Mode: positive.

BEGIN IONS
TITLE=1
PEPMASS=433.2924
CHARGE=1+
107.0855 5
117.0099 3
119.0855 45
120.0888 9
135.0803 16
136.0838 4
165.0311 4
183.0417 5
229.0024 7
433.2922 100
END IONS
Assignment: Ion C24H42NaO5+, likely [M+Na]+ of C24H42O5; structure open. Another ion of the same compound would help confirm this. tR 6.7 min.
Assigned peaks: 107.0855 C8H11+; 119.0855 C9H11+; 135.0803 C9H11O+; 433.2922 C24H42NaO5+ (precursor)

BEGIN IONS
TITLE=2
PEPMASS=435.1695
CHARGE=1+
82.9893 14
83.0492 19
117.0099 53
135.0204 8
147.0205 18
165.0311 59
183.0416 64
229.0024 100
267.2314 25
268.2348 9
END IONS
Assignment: Ion C19H33O7P2+, likely [M+H]+ of C19H32O7P2; structure open. Likely class: Benzene and substituted derivatives. tR 6.8 min.
Assigned peaks: 82.9893 H4O3P+; 83.0492 C5H7O+; 135.0204 C4H8O3P+; 147.0205 C5H8O3P+; 165.0311 C5H10O4P+; 229.0024 C5H11O6P2+; 267.2314 C17H31O2+ loss of C2H2O5P2
Ranked candidates for C19H32O7P2 [M+H]+: CC(C)(C)c1ccc(OP2OCC(CO)(COP(O)O)CO2)c(C(C)(C)C)c1 (in silico), p=0.20; something else, p=0.80

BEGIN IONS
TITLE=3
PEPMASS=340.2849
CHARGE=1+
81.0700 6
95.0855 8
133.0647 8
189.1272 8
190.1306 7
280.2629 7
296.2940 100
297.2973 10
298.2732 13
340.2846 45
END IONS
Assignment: Composition C20H38NO3+; not identified further. tR 6.8 min.
Assigned peaks: 81.0700 C6H9+; 95.0855 C7H11+; 133.0647 C9H9O+; 280.2629 C18H34NO+ loss of C2H4O2; 296.2940 C19H38NO+ loss of CO2; 298.2732 C18H36NO2+ loss of C2H2O; 340.2846 C20H38NO3+ (precursor)

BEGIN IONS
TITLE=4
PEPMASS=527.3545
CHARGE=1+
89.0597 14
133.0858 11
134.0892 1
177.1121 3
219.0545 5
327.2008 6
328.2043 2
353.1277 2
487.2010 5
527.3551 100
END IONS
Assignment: Ion C27H52NaO8+, likely [M+Na]+ of C27H52O8; structure open. Another ion of the same compound would help confirm this. tR 6.9 min.
Assigned peaks: 327.2008 C14H31O8+; 527.3551 C27H52NaO8+ (precursor)

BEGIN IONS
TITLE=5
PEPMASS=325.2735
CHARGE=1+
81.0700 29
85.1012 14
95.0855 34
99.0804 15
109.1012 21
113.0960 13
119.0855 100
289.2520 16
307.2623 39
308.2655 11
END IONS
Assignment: Composition C20H37O3+; not identified further. tR 6.9 min.
Assigned peaks: 81.0700 C6H9+; 85.1012 C6H13+; 95.0855 C7H11+; 99.0804 C6H11O+; 109.1012 C8H13+; 113.0960 C7H13O+; 119.0855 C9H11+; 289.2520 C20H33O+ loss of 2 H2O; 307.2623 C20H35O2+ loss of H2O

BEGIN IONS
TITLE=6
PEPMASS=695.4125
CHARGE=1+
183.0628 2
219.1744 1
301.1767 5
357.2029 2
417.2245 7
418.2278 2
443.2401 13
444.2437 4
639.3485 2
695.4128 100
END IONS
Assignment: Ion C39H60NaO9+, likely [M+Na]+ of C39H60O9; structure open. Likely class: Benzene and substituted derivatives. tR 6.9 min.
Assigned peaks: 183.0628 C7H12NaO4+; 219.1744 C15H23O+; 301.1767 C17H26NaO3+; 357.2029 C20H30NaO4+; 417.2245 C22H34NaO6+; 443.2401 C24H36NaO6+; 639.3485 C35H52NaO9+ loss of C4H8; 695.4128 C39H60NaO9+ (precursor)

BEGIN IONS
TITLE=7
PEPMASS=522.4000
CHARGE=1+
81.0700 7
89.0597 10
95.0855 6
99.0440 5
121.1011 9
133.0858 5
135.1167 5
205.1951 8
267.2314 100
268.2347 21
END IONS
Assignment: Ion C27H56NO8+, likely [M+NH4]+ of C27H52O8; structure open. Likely class: Fatty Acyls. tR 6.9 min.
Assigned peaks: 81.0700 C6H9+; 95.0855 C7H11+; 99.0440 C5H7O2+; 205.1951 C15H25+; 267.2314 C17H31O2+

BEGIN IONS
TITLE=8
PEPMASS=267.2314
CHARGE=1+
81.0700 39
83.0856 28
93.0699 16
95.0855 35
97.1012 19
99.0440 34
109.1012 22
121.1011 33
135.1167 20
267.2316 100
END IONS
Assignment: Composition C17H31O2+; not identified further. Likely class: Fatty Acyls. Possibly an in-source product of scan 7. tR 6.9 min.
Assigned peaks: 81.0700 C6H9+ loss of C11H22O2; 83.0856 C6H11+ loss of C11H20O2; 93.0699 C7H9+ loss of C10H22O2; 95.0855 C7H11+ loss of C10H20O2; 97.1012 C7H13+ loss of C10H18O2; 99.0440 C5H7O2+ loss of C12H24; 109.1012 C8H13+ loss of C9H18O2; 267.2316 C17H31O2+ (precursor)

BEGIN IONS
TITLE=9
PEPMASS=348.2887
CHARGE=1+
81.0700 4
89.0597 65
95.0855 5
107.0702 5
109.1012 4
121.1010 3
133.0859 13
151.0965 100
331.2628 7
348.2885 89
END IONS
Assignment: Composition C20H39NNaO2+; not identified further. Another ion of the same compound would help confirm this. tR 7.0 min.
Assigned peaks: 95.0855 C7H11+; 348.2885 C20H39NNaO2+ (precursor)

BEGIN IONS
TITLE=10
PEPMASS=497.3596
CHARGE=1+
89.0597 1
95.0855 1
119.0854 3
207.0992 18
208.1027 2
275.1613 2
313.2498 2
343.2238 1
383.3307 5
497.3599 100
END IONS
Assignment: Ion C30H50NaO4+, likely [M+Na]+ of C30H50O4; structure open. Likely class: Prenol lipids. tR 7.0 min.
Assigned peaks: 95.0855 C7H11+; 119.0854 C9H11+; 207.0992 C10H16NaO3+; 275.1613 C15H24NaO3+; 313.2498 C20H34NaO+ loss of C10H16O3; 343.2238 C20H32NaO3+ loss of C10H18O; 383.3307 C27H43O+ loss of C3H7NaO3; 497.3599 C30H50NaO4+ (precursor)

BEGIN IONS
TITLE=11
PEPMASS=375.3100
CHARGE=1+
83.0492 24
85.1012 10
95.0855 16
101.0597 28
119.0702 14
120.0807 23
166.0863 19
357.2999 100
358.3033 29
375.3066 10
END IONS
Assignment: Best formula C21H42O5 as [M+H]+; not identified further. tR 7.0 min.
Assigned peaks: 83.0492 C5H7O+; 85.1012 C6H13+; 95.0855 C7H11+; 101.0597 C5H9O2+; 119.0702 C5H11O3+; 357.2999 C21H41O4+ loss of H2O; 375.3066 C21H43O5+ (precursor)

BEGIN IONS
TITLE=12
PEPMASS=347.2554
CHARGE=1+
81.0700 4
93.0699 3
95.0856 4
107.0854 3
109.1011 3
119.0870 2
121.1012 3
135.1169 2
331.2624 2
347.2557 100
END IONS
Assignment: Composition C22H35O3+; not identified further. tR 7.0 min.
Assigned peaks: 81.0700 C6H9+; 93.0699 C7H9+; 95.0856 C7H11+; 107.0854 C8H11+; 109.1011 C8H13+; 347.2557 C22H35O3+ (precursor)

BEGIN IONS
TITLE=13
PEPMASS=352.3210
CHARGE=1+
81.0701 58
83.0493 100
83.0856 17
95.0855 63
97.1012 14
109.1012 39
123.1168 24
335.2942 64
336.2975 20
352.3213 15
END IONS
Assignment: Composition C22H42NO2+; not identified further. tR 7.1 min.
Assigned peaks: 81.0701 C6H9+; 83.0493 C5H7O+; 83.0856 C6H11+; 95.0855 C7H11+; 97.1012 C7H13+; 109.1012 C8H13+; 335.2942 C22H39O2+ loss of NH3; 352.3213 C22H42NO2+ (precursor)

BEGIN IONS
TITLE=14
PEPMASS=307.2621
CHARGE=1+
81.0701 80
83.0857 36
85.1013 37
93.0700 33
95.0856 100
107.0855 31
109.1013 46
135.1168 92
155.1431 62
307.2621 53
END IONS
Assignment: Composition C20H35O2+; not identified further. tR 7.1 min.
Assigned peaks: 81.0701 C6H9+; 83.0857 C6H11+; 85.1013 C6H13+; 93.0700 C7H9+; 95.0856 C7H11+; 107.0855 C8H11+; 109.1013 C8H13+ loss of C12H22O2; 155.1431 C10H19O+ loss of C10H16O; 307.2621 C20H35O2+ (precursor)

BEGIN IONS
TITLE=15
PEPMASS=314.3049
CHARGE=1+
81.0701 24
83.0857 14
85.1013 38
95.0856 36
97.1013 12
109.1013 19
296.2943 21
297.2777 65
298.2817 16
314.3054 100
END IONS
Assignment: Heptadecanoyl Ethanolamide, C19H39NO2, [M+H]+, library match (level 2). SMILES CCCCCCCCCCCCCCCCC(=O)NCCO In shorthand, NAE 17:0. The spectrum does not place double bonds or branches. Compound class: Organic nitrogen compounds / Organonitrogen compounds. tR 7.1 min.
Assigned peaks: 81.0701 C6H9+; 83.0857 C6H11+; 85.1013 C6H13+; 95.0856 C7H11+; 97.1013 C7H13+; 109.1013 C8H13+; 296.2943 C19H38NO+ loss of H2O; 297.2777 C19H37O2+ loss of NH3; 314.3054 C19H40NO2+ (precursor)

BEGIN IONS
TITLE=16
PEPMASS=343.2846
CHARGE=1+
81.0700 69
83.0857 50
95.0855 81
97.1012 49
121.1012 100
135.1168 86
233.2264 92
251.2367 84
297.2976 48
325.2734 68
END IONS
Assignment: [M+H]+ of MG 17:1, C20H38O4. tR 7.1 min.
Assigned peaks: 81.0700 C6H9+; 83.0857 C6H11+; 95.0855 C7H11+; 97.1012 C7H13+; 233.2264 C17H29+ loss of C3H10O4; 251.2367 C17H31O+ loss of C3H8O3; 325.2734 C20H37O3+ loss of H2O

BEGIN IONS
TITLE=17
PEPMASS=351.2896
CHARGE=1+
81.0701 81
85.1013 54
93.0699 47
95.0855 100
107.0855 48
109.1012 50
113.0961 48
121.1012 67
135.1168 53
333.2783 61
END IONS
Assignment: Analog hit: FA 20:2 | [M+H]+ | delta +42.0106 | +C2H2O. Formula C22H38O3, [M+H]+. The scaffold is a hypothesis. tR 7.1 min.
Assigned peaks: 81.0701 C6H9+; 85.1013 C6H13+; 93.0699 C7H9+; 95.0855 C7H11+; 107.0855 C8H11+; 109.1012 C8H13+; 333.2783 C22H37O2+ loss of H2O

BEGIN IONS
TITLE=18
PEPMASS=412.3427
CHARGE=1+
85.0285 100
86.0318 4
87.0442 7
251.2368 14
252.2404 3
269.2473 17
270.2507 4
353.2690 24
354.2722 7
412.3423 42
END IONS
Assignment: acylcarnitine; CAR 17:1; C24H45NO4; [M+H]+. The chain is known only by its carbons and double bonds. tR 7.1 min.
Assigned peaks: 85.0285 C4H5O2+; 87.0442 C4H7O2+; 251.2368 C17H31O+ loss of C7H15NO3; 269.2473 C17H33O2+ loss of C7H13NO2; 353.2690 C21H37O4+ loss of C3H9N; 412.3423 C24H46NO4+ (precursor)

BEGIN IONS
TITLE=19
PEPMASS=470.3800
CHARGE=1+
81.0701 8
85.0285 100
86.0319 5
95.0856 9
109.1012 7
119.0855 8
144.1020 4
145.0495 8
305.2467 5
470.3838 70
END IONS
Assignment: Composition C27H52NO5+; not identified further. Likely class: Fatty Acyls. tR 7.2 min.
Assigned peaks: 81.0701 C6H9+; 85.0285 C4H5O2+; 95.0856 C7H11+; 109.1012 C8H13+; 119.0855 C9H11+; 144.1020 C7H14NO2+; 145.0495 C6H9O4+; 470.3838 C27H52NO5+ (precursor)

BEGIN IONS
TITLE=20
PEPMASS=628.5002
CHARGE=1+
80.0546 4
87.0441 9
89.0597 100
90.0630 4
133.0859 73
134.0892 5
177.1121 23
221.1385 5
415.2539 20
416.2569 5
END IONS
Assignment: Ion C32H70NO10+, likely [M+NH4]+ of C32H66O10; structure open. Likely class: Organooxygen compounds. tR 7.2 min.
Assigned peaks: 87.0441 C4H7O2+; 89.0597 C4H9O2+; 133.0859 C6H13O3+; 177.1121 C8H17O4+; 221.1385 C10H21O5+; 415.2539 C18H39O10+
Ranked candidates for C32H66O10 [M+NH4]+: CCCCCCCCCCCCCCOCCOCCOCCOCCOCCOCCOCCOCCOCCO, p=0.50; something else, p=0.50

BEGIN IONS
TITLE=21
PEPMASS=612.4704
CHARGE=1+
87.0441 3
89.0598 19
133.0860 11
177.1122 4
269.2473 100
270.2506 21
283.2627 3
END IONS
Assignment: Ion C31H66NO10+, likely [M+NH4]+ of C31H62O10; structure open. Likely class: Fatty Acyls. tR 7.2 min.
Assigned peaks: 89.0598 C4H9O2+; 133.0860 C6H13O3+; 269.2473 C17H33O2+
Ranked candidates for C31H62O10 [M+NH4]+: CCCCCCCCCCCCCCC(=O)OCCOCCOCCOCCOCCOCCOCCOCCO (in silico), p=0.17; CC(C)CCCCCCCCCCCC(=O)OCCOCCOCCOCCOCCOCCOCCOCCO (in silico), p=0.03; something else, p=0.80

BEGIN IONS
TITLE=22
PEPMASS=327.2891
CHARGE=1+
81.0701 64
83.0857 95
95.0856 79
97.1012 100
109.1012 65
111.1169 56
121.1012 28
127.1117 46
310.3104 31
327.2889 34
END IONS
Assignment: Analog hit: Lactobacillic acid | CCCCCCC1CC1CCCCCCCCCC(=O)O | [M+H]+ | delta +30.0106 | +CH2O. That gives C20H38O3 ([M+H]+). The scaffold is a hypothesis. tR 7.2 min.
Assigned peaks: 81.0701 C6H9+; 83.0857 C6H11+; 95.0856 C7H11+; 97.1012 C7H13+; 109.1012 C8H13+; 111.1169 C8H15+; 127.1117 C8H15O+; 327.2889 C20H39O3+ (precursor)

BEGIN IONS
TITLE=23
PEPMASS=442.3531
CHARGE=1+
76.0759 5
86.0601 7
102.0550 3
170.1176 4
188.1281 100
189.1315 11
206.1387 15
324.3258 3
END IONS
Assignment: Ion C25H48NO5+, likely [M+H]+ of C25H47NO5; structure open. Likely class: Fatty Acyls. tR 7.2 min.
Assigned peaks: 76.0759 C3H10NO+; 86.0601 C4H8NO+; 170.1176 C9H16NO2+; 188.1281 C9H18NO3+; 206.1387 C9H20NO4+

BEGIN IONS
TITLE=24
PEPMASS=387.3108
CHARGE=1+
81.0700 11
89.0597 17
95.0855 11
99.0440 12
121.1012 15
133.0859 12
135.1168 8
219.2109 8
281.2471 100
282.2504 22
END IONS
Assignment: Ion C22H43O5+, likely [M+H]+ of C22H42O5; structure open. Likely class: Fatty Acyls. tR 7.3 min.
Assigned peaks: 81.0700 C6H9+; 95.0855 C7H11+; 99.0440 C5H7O2+; 281.2471 C18H33O2+ loss of C4H10O3
Ranked candidates for C22H42O5 [M+H]+: CCCCCCC=CCCCCCCCC(=O)OCCOCCOCCO (in silico), p=0.16; something else, p=0.84

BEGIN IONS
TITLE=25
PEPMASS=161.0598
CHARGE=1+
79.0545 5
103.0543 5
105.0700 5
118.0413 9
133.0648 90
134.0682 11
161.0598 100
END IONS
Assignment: Composition C10H9O2+; not identified further. May be an in-source fragment. tR 7.3 min.
Assigned peaks: 79.0545 C6H7+ loss of C4H2O2; 103.0543 C8H7+ loss of C2H2O2; 105.0700 C8H9+ loss of C2O2; 133.0648 C9H9O+ loss of CO; 161.0598 C10H9O2+ (precursor)

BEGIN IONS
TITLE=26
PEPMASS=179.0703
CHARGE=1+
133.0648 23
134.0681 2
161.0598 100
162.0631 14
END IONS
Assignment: Composition C10H11O3+; not identified further. Likely class: Cinnamic acids and derivatives. May be an in-source fragment. tR 7.3 min.
Assigned peaks: 133.0648 C9H9O+ loss of CH2O2; 161.0598 C10H9O2+ loss of H2O

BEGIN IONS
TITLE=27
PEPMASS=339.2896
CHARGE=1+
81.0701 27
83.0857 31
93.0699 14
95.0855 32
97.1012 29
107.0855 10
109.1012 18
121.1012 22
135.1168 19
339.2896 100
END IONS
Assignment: Ion C21H39O3+, likely [M+H-H2O]+ of C21H40O4; structure open. Likely class: Glycerolipids. tR 7.4 min.
Assigned peaks: 81.0701 C6H9+; 83.0857 C6H11+; 93.0699 C7H9+; 95.0855 C7H11+; 97.1012 C7H13+; 107.0855 C8H11+; 109.1012 C8H13+; 339.2896 C21H39O3+ (precursor)

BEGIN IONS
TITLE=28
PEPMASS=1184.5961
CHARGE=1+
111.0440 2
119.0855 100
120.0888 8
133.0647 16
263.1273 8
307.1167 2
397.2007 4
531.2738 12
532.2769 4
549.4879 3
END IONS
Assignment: No confident match or formula. tR 7.5 min.

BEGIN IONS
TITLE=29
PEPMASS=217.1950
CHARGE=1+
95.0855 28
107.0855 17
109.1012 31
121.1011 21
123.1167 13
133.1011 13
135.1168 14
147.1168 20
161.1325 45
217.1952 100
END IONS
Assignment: Composition C16H25+; not identified further. tR 7.5 min.
Assigned peaks: 95.0855 C7H11+ loss of C9H14; 107.0855 C8H11+ loss of C8H14; 109.1012 C8H13+ loss of C8H12; 133.1011 C10H13+ loss of C6H12; 147.1168 C11H15+ loss of C5H10; 161.1325 C12H17+ loss of C4H8; 217.1952 C16H25+ (precursor)

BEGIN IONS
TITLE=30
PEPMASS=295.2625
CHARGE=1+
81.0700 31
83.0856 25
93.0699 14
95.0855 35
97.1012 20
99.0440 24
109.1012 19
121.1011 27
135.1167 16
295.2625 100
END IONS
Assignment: Composition C19H35O2+; not identified further. tR 7.6 min.
Assigned peaks: 81.0700 C6H9+; 83.0856 C6H11+; 93.0699 C7H9+; 95.0855 C7H11+; 97.1012 C7H13+ loss of C12H22O2; 99.0440 C5H7O2+ loss of C14H28; 109.1012 C8H13+ loss of C11H22O2; 295.2625 C19H35O2+ (precursor)
Ranked candidates for C19H36O3 [M+H-H2O]+: 3-hydroxypropyl (Z)-hexadec-9-enoate, CCCCCCC=CCCCCCCCC(=O)OCCCO, p=0.07; something else, p=0.93

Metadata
The study covers: Homo sapiens, Propionibacterium acnes
Mass spectrometer: Q Exactive
Preparation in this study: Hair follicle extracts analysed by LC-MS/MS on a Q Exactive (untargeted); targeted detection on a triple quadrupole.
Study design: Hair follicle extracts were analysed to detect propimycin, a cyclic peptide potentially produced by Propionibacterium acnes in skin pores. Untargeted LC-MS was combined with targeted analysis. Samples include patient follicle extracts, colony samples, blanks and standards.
Project: hair follicles propimycin detection
